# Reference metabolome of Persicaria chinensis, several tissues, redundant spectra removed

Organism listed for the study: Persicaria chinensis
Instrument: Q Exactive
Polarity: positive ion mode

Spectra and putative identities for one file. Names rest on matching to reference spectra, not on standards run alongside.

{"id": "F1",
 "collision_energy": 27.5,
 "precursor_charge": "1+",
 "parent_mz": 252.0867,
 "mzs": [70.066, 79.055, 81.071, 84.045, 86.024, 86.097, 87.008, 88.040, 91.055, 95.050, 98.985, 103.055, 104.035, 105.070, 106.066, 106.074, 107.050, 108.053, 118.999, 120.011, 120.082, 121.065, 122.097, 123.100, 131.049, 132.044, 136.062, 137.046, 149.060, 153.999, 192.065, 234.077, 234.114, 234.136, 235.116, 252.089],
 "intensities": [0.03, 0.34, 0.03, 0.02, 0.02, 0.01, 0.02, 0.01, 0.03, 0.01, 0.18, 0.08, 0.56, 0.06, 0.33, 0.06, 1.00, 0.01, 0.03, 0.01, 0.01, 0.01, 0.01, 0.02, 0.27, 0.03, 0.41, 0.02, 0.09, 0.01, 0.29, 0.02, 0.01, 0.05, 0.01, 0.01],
 "assignment": ["", "C6H7+ (C6H7NO5 lost)", "", "", "", "", "", "", "", "", "", "C8H7+ (C4H7NO5 lost)", "C3H6NO3+ (C9H8O2 lost)", "C8H9+ (C4H5NO5 lost)", "C7H8N+ (C5H6O5 lost)", "", "C7H7O+ (C5H7NO4 lost)", "", "", "", "", "", "", "", "C9H7O+ (C3H7NO4 lost)", "", "", "", "C9H9O2+ (C3H5NO3 lost)", "", "C10H10NO3+ (C2H4O2 lost)", "", "", "", "", "C12H14NO5+ precursor"]}
Call: Likely formula C12H13NO5 ([M+H]+, ion C12H14NO5+). Class: Phenylpropanoic acids.
Structure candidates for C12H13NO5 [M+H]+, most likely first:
- 0.22 O=C(O)CC(=O)NC(CC(=O)O)c1ccccc1 (in silico)
- 0.78 none of these

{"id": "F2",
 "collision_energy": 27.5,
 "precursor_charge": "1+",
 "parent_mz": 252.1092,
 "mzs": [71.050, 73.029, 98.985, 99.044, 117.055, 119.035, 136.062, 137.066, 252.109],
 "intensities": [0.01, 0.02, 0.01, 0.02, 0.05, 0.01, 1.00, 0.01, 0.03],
 "assignment": ["C4H7O+ (C6H7N5O2 lost)", "C3H5O2+ (C7H9N5O lost)", "", "C5H7O2+ (C5H7N5O lost)", "C5H9O3+ (C5H5N5 lost)", "C5H3N4+ (C5H11NO3 lost)", "C5H6N5+ (C5H8O3 lost)", "", "C10H14N5O3+ precursor"]}
Call: Neutral formula C10H13N5O3 ([M+H]+); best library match Deoxyadenosine, SMILES Nc1ncnc2c1ncn2C1CC(O)C(CO)O1. The isomer 5'-deoxyadenosine (CC1OC(n2cnc3c(N)ncnc32)C(O)C1O) fits about as well. Compound class: Purine nucleosides.

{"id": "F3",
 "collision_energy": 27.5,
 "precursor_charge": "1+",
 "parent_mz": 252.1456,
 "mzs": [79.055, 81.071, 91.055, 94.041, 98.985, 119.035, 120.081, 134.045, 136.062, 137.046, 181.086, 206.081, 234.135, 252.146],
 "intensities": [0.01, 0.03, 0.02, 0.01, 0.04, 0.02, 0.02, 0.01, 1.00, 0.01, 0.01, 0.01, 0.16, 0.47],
 "assignment": ["", "", "", "", "", "", "", "", "C5H6N5+ (C6H12O2 lost)", "", "", "", "C11H16N5O+ (H2O lost)", "C11H18N5O2+ precursor"]}
Call: Likely formula C11H17N5O2 ([M+H]+, ion C11H18N5O2+). Class: Imidazopyrimidines.

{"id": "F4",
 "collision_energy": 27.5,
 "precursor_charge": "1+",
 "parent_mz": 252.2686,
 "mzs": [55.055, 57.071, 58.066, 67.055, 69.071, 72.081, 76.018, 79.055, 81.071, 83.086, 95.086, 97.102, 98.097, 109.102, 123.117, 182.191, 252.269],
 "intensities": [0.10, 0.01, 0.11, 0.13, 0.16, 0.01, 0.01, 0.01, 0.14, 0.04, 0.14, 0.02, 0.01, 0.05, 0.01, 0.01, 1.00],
 "assignment": ["C4H7+ (C13H27N lost)", "C4H9+ (C13H25N lost)", "C3H8N+ (C14H26 lost)", "C5H7+ (C12H27N lost)", "C5H9+ (C12H25N lost)", "C4H10N+ (C13H24 lost)", "", "C6H7+ (C11H27N lost)", "C6H9+ (C11H25N lost)", "C6H11+ (C11H23N lost)", "C7H11+ (C10H23N lost)", "C7H13+ (C10H21N lost)", "C6H12N+ (C11H22 lost)", "C8H13+ (C9H21N lost)", "C9H15+ (C8H19N lost)", "", "C17H34N+ precursor"]}
Call: The ion is C17H34N+.
Structure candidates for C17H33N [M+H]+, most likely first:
- 0.10 N-ethylpentadeca-4,14-dien-1-amine, C=CCCCCCCCCC=CCCCNCC
- 0.07 2-methyl-6-[(E)-undec-2-enyl]piperidine, CCCCCCCCC=CCC1CCCC(C)N1
- 0.03 C=CCCCCCCCCC=CCCCN(C)C (in silico)
- 0.80 none of these

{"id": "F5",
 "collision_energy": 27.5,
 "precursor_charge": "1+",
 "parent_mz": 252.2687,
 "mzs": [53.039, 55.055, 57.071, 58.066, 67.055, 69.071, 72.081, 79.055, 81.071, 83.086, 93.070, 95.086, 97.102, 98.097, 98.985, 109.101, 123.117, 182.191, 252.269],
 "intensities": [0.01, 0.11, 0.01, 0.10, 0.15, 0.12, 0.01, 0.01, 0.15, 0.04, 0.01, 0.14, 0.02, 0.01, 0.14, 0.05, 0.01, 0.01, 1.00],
 "assignment": ["", "C4H7+ (C13H27N lost)", "C4H9+ (C13H25N lost)", "C3H8N+ (C14H26 lost)", "C5H7+ (C12H27N lost)", "C5H9+ (C12H25N lost)", "", "C6H7+ (C11H27N lost)", "C6H9+ (C11H25N lost)", "C6H11+ (C11H23N lost)", "C7H9+ (C10H25N lost)", "C7H11+ (C10H23N lost)", "C7H13+ (C10H21N lost)", "C6H12N+ (C11H22 lost)", "", "C8H13+ (C9H21N lost)", "C9H15+ (C8H19N lost)", "C12H24N+ (C5H10 lost)", "C17H34N+ precursor"]}
Call: The ion is C17H34N+.
Structure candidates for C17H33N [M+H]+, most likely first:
- 0.10 N-ethylpentadeca-4,14-dien-1-amine, C=CCCCCCCCCC=CCCCNCC
- 0.07 2-methyl-6-[(E)-undec-2-enyl]piperidine, CCCCCCCCC=CCC1CCCC(C)N1
- 0.03 C=CCCCCCCCCC=CCCCN(C)C (in silico)
- 0.80 none of these

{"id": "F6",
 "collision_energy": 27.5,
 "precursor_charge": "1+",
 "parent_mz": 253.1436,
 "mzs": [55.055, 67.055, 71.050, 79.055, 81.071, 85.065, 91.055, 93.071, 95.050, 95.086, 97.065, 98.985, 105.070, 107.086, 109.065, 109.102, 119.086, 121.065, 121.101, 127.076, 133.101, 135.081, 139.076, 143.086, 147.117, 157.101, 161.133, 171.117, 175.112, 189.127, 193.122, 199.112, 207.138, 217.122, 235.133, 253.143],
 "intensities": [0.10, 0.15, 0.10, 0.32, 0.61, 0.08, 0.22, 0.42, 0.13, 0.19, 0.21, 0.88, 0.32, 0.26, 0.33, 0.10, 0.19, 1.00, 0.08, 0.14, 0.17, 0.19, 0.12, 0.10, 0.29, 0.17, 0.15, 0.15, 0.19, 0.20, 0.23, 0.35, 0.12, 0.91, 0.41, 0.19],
 "assignment": ["C4H7+ (C10H14O4 lost)", "C5H7+ (C9H14O4 lost)", "C4H7O+ (C10H14O3 lost)", "C6H7+ (C8H14O4 lost)", "C6H9+ (C8H12O4 lost)", "C5H9O+ (C9H12O3 lost)", "C7H7+ (C7H14O4 lost)", "C7H9+ (C7H12O4 lost)", "C6H7O+ (C8H14O3 lost)", "C7H11+ (C7H10O4 lost)", "C6H9O+ (C8H12O3 lost)", "", "C8H9+ (C6H12O4 lost)", "C8H11+ (C6H10O4 lost)", "C7H9O+ (C7H12O3 lost)", "C8H13+ (C6H8O4 lost)", "C9H11+ (C5H10O4 lost)", "C8H9O+ (C6H12O3 lost)", "C9H13+ (C5H8O4 lost)", "C7H11O2+ (C7H10O2 lost)", "C10H13+ (C4H8O4 lost)", "C9H11O+ (C5H10O3 lost)", "C8H11O2+ (C6H10O2 lost)", "C11H11+ (C3H10O4 lost)", "C11H15+ (C3H6O4 lost)", "C12H13+ (C2H8O4 lost)", "C12H17+ (C2H4O4 lost)", "C13H15+ (CH6O4 lost)", "C12H15O+ (C2H6O3 lost)", "C13H17O+ (CH2O2 + H2O lost)", "C12H17O2+ (C2H4O2 lost)", "C14H15O+ (3 H2O lost)", "C13H19O2+ (CH2O2 lost)", "C14H17O2+ (2 H2O lost)", "C14H19O3+ (H2O lost)", "C14H21O4+ precursor"]}
Call: The ion is C14H21O4+.

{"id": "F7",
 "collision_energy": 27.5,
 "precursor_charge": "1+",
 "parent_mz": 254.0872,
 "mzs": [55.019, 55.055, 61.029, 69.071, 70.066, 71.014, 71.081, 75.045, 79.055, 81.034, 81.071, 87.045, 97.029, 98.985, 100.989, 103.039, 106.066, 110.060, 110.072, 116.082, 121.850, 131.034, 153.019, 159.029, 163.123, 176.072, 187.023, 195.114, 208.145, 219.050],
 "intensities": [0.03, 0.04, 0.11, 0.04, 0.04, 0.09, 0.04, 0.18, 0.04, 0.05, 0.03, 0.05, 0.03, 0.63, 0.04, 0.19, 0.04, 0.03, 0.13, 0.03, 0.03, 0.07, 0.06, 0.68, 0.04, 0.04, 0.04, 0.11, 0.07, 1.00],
 "assignment": ["", "", "C2H5O2+ (C6H11NO6 lost)", "C5H9+ (C3H7NO8 lost)", "", "C3H3O2+ (C5H13NO6 lost)", "", "C3H7O2+ (C5H9NO6 lost)", "", "C5H5O+ (C3H11NO7 lost)", "", "C4H7O2+ (C4H9NO6 lost)", "", "", "", "C4H7O3+ (C4H9NO5 lost)", "", "", "", "", "", "C5H7O4+ (C3H9NO4 lost)", "C7H5O4+ (CH11NO4 lost)", "C6H7O5+ (C2H9NO3 lost)", "", "", "", "", "", "C8H11O7+ (H2O + NH3 lost)"]}
Call: Likely formula C8H12O8 ([M+NH4]+, ion C8H16NO8+).
Structure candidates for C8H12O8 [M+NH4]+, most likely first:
- 0.13 COC(=O)C(O)C(O)(C(=O)OC)C(=O)OC (in silico)
- 0.09 COC(=O)C(O)C(O)(CC(=O)O)C(=O)OC
- 0.78 none of these

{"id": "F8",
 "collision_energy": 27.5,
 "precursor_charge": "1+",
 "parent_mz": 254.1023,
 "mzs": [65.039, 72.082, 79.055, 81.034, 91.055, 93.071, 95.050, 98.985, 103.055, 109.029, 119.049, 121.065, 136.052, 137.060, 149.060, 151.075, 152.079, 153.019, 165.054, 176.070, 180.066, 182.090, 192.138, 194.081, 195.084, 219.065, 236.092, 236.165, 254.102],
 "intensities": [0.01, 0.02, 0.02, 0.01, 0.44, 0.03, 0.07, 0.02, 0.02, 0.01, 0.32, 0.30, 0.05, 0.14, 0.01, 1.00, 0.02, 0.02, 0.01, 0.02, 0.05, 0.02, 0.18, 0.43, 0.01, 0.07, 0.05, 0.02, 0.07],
 "assignment": ["", "", "", "", "C7H7+ (C5H9NO5 lost)", "", "C6H7O+ (C6H9NO4 lost)", "", "", "", "C8H7O+ (C4H9NO4 lost)", "C8H9O+ (C4H7NO4 lost)", "", "C8H9O2+ (C4H7NO3 lost)", "", "C9H11O2+ (C3H5NO3 lost)", "", "", "", "", "C9H10NO3+ (C3H6O2 lost)", "", "", "C10H12NO3+ (C2H4O2 lost)", "", "C12H11O4+ (H2O + NH3 lost)", "C12H14NO4+ (H2O lost)", "", "C12H16NO5+ precursor"]}
Call: Likely formula C12H15NO5 ([M+H]+, ion C12H16NO5+). Class: Phenols.
Structure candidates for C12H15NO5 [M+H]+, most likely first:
- 0.19 COc1cc(CCNC(=O)CC(=O)O)ccc1O (in silico)
- 0.81 none of these

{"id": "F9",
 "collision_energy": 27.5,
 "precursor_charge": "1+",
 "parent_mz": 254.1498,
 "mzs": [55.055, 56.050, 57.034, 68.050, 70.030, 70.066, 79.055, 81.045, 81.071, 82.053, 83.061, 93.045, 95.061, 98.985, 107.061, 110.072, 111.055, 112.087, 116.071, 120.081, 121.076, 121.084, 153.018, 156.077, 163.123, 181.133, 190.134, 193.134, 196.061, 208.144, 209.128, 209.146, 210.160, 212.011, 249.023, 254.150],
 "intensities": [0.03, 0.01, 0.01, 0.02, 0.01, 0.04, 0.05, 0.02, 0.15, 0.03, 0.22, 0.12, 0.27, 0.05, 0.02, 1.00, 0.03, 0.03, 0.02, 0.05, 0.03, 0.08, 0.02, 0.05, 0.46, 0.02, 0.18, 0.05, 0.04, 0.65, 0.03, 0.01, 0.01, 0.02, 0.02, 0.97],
 "assignment": ["C4H7+ (C8H13N3O3 lost)", "C3H6N+ (C9H14N2O3 lost)", "", "", "", "C4H8N+ (C8H12N2O3 lost)", "", "", "C6H9+ (C6H11N3O3 lost)", "", "C4H7N2+ (C8H13NO3 lost)", "C5H5N2+ (C7H15NO3 lost)", "C5H7N2+ (C7H13NO3 lost)", "", "", "C5H8N3+ (C7H12O3 lost)", "C5H7N2O+ (C7H13NO2 lost)", "C5H10N3+ (C7H10O3 lost)", "C5H10NO2+ (C7H10N2O lost)", "C8H10N+ (C4H10N2O3 lost)", "", "", "", "C6H10N3O2+ (C6H10O lost)", "", "C10H17N2O+ (C2H3NO2 lost)", "C11H16N3+ (CH2O2 + H2O lost)", "C11H17N2O+ (CH3NO2 lost)", "", "C11H18N3O+ (CH2O2 lost)", "C11H17N2O2+ (CH3NO lost)", "", "C11H20N3O+ (CO2 lost)", "", "", "C12H20N3O3+ precursor"]}
Call: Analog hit: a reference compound | CCCCCCCCC(=O)NC(Cc1c[nH]cn1)C(=O)O | [M+H]+ | delta -42.0470 | -C3H6. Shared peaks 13, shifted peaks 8. Likely C12H19N3O3, observed as [M+H]+. The formula is firmer than the structure.

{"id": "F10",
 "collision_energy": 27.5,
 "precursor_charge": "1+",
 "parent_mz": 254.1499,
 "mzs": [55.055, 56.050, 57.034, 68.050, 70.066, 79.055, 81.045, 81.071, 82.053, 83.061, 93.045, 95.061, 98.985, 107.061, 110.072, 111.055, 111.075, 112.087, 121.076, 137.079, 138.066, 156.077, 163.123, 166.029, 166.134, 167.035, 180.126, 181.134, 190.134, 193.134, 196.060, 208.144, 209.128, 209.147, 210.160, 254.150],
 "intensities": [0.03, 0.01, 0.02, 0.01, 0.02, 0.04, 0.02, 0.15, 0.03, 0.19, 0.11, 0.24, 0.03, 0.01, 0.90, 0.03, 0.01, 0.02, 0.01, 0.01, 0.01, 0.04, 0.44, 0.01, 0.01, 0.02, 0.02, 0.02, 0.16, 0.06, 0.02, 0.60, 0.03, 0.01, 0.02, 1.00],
 "assignment": ["C4H7+ (C8H13N3O3 lost)", "C3H6N+ (C9H14N2O3 lost)", "", "", "C4H8N+ (C8H12N2O3 lost)", "", "", "C6H9+ (C6H11N3O3 lost)", "", "C4H7N2+ (C8H13NO3 lost)", "C5H5N2+ (C7H15NO3 lost)", "C5H7N2+ (C7H13NO3 lost)", "", "", "C5H8N3+ (C7H12O3 lost)", "C5H7N2O+ (C7H13NO2 lost)", "", "C5H10N3+ (C7H10O3 lost)", "", "", "", "C6H10N3O2+ (C6H10O lost)", "", "", "", "", "", "C10H17N2O+ (C2H3NO2 lost)", "C11H16N3+ (CH2O2 + H2O lost)", "C11H17N2O+ (CH3NO2 lost)", "", "C11H18N3O+ (CH2O2 lost)", "C11H17N2O2+ (CH3NO lost)", "", "C11H20N3O+ (CO2 lost)", "C12H20N3O3+ precursor"]}
Call: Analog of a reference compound (CCCCCCCCC(=O)NC(Cc1c[nH]cn1)C(=O)O); mass difference -42.0470, -C3H6. (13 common, 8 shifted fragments) Likely C12H19N3O3, observed as [M+H]+. Treat the relationship as a lead only.

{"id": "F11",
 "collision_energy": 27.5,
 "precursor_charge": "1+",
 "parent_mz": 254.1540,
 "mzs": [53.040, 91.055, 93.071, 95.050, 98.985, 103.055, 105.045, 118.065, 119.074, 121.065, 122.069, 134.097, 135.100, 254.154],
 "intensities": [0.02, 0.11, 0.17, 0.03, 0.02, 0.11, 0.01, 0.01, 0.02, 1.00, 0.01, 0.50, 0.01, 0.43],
 "assignment": ["", "C7H7+ (C10H13NO lost)", "C7H9+ (C10H11NO lost)", "", "", "C8H7+ (C9H13NO lost)", "", "", "", "C8H9O+ (C9H11N lost)", "", "C9H12N+ (C8H8O lost)", "", "C17H20NO+ precursor"]}
Call: The ion is C17H20NO+.

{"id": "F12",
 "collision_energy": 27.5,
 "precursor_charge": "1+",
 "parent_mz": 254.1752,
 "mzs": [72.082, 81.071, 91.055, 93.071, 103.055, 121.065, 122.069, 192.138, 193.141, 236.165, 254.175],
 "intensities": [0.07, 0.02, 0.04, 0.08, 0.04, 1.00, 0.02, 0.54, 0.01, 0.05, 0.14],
 "assignment": ["C4H10N+ (C10H14O3 lost)", "", "", "C7H9+ (C7H15NO3 lost)", "C8H7+ (C6H17NO3 lost)", "C8H9O+ (C6H15NO2 lost)", "", "C12H18NO+ (C2H6O2 lost)", "", "C14H22NO2+ (H2O lost)", "C14H24NO3+ precursor"]}
Call: Likely formula C14H23NO3 ([M+H]+, ion C14H24NO3+). Class: Phenols.

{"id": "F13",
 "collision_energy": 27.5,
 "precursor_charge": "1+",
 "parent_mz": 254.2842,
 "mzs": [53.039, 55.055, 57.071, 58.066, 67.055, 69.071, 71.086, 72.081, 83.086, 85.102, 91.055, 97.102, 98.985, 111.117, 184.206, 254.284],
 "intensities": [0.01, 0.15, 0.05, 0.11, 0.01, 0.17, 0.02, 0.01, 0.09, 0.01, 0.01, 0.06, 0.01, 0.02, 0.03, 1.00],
 "assignment": ["", "C4H7+ (C13H29N lost)", "C4H9+ (C13H27N lost)", "C3H8N+ (C14H28 lost)", "", "C5H9+ (C12H27N lost)", "C5H11+ (C12H25N lost)", "C4H10N+ (C13H26 lost)", "C6H11+ (C11H25N lost)", "C6H13+ (C11H23N lost)", "", "C7H13+ (C10H23N lost)", "", "C8H15+ (C9H21N lost)", "C12H26N+ (C5H10 lost)", "C17H36N+ precursor"]}
Call: Likely formula C17H35N ([M+H]+, ion C17H36N+). Class: Organonitrogen compounds.

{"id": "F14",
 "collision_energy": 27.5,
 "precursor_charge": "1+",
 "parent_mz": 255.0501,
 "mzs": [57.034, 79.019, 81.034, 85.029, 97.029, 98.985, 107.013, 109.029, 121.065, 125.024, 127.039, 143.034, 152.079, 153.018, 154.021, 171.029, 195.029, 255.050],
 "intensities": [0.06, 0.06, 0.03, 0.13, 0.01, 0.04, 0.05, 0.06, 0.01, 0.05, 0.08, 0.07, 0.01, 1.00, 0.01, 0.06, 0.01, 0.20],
 "assignment": ["C3H5O+ (C8H6O6 lost)", "C5H3O+ (C6H8O6 lost)", "", "C4H5O2+ (C7H6O5 lost)", "", "", "", "C6H5O2+ (C5H6O5 lost)", "", "C6H5O3+ (C5H6O4 lost)", "C6H7O3+ (C5H4O4 lost)", "C6H7O4+ (C5H4O3 lost)", "", "C7H5O4+ (C4H6O3 lost)", "", "C7H7O5+ (C4H4O2 lost)", "", "C11H11O7+ precursor"]}
Call: Likely formula C11H10O7 ([M+H]+, ion C11H11O7+). Class: Benzene and substituted derivatives.

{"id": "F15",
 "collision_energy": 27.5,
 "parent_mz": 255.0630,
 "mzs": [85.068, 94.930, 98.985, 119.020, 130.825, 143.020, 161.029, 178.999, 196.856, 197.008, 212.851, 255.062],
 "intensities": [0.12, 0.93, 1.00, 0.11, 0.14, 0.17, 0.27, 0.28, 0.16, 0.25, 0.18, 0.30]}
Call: Not annotated.

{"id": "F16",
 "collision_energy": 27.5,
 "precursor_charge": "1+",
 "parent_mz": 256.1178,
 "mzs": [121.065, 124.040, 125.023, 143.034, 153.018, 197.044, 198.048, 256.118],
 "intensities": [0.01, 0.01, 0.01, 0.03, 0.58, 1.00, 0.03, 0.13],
 "assignment": ["", "", "", "", "C7H5O4+ (C5H13NO lost)", "C9H9O5+ (C3H9N lost)", "", "C12H18NO5+ precursor"]}
Call: Best ion formula, uncertain: C12H18NO5+. Class: Benzene and substituted derivatives.

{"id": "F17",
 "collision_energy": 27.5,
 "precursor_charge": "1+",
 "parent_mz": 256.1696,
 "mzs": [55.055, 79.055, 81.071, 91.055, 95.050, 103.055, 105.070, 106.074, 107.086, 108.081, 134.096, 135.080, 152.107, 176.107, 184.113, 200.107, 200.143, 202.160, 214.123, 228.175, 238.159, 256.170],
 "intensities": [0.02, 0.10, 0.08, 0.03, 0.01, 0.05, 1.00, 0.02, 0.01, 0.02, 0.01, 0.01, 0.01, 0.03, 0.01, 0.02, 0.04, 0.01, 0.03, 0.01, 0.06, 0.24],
 "assignment": ["", "C6H7+ (C11H15NO lost)", "C6H9+ (C11H13NO lost)", "", "", "C8H7+ (C9H15NO lost)", "C8H9+ (C9H13NO lost)", "", "", "", "", "", "", "", "", "", "", "", "", "", "C17H20N+ (H2O lost)", "C17H22NO+ precursor"]}
Call: The ion is C17H22NO+. Class: Benzene and substituted derivatives.

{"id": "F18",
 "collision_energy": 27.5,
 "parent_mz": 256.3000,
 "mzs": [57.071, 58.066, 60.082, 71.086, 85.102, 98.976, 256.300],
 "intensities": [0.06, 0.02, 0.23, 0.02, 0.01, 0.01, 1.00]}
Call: Not annotated.
